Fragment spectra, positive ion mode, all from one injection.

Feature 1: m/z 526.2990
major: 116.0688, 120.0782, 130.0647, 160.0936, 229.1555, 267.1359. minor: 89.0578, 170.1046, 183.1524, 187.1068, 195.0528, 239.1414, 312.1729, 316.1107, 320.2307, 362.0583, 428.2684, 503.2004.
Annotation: No confident match or formula. Elutes at 183 s.

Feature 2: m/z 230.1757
major: 86.0966 [C5H12N+], 99.0795 [C6H11O+], 132.1009 [C6H14NO2+], 181.0997. minor: 87.0978, 100.0848, 100.8786, 102.0575, 132.0771, 133.1012 [C10H13+], 156.9900, 183.1135, 184.1699 [C11H22NO+], 185.1846, 212.1656 [C12H22NO2+], 218.7809.
Annotation: Likely formula C12H23NO3 ([M+H]+, ion C12H24NO3+). Elutes at 192 s.

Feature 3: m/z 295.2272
major: 81.0674, 83.0853 [C6H11+], 93.0694 [C7H9+], 97.1038, 107.0847 [C8H11+], 109.0922, 111.0803 [C7H11O+], 119.0805, 121.1032, 149.1328 [C11H17+], 151.1102, 169.1230 [C10H17O2+], 249.2198 [C17H29O+], 259.2058 [C18H27O+], 277.2174 [C18H29O2+], 295.2285 [C18H31O3+ (precursor)]. minor: 95.0845 [C7H11+], 207.1529.
Annotation: The ion is C18H31O3+. Elutes at 189 s.

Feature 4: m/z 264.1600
major: 120.0797, 166.0865 [C9H12NO2+ (piece *NC(Cc1ccccc1)C(=O)O)]. minor: 86.0979, 87.0324, 99.0795 [C6H11O+ (piece *C(=O)CCCCC)], 100.0852, 103.0523, 121.0823, 132.0772, 148.0449, 149.0548, 153.0576, 167.0889, 190.0164, 194.1405, 218.1549 [C14H20NO+], 224.1258, 264.1635.
Annotation: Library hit: Phe-C6:0; C15H21NO3; [M+H]+; CCCCCC(=O)NC(Cc1ccccc1)C(=O)O. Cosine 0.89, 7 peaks. Elutes at 195 s.

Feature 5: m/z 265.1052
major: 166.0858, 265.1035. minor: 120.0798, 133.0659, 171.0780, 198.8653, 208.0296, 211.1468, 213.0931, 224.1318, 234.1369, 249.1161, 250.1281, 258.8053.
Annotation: Unassigned. Elutes at 204 s.

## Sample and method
Species named by the depositors: Homo sapiens
Instrument: maXis
Study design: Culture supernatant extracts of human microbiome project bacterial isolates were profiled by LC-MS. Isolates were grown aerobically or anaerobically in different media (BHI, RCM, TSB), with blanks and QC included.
Sample metadata: extract: SPE, 100% methanol elution; medium: brain heart infusion broth; material: culture supernatant; method: C18 reverse phase, positive ESI, maXis Impact HD; setting: anaerobic; strain: Coprobacillus sp. 8 2 54BFAA
Title: HMP cultures full set
MassIVE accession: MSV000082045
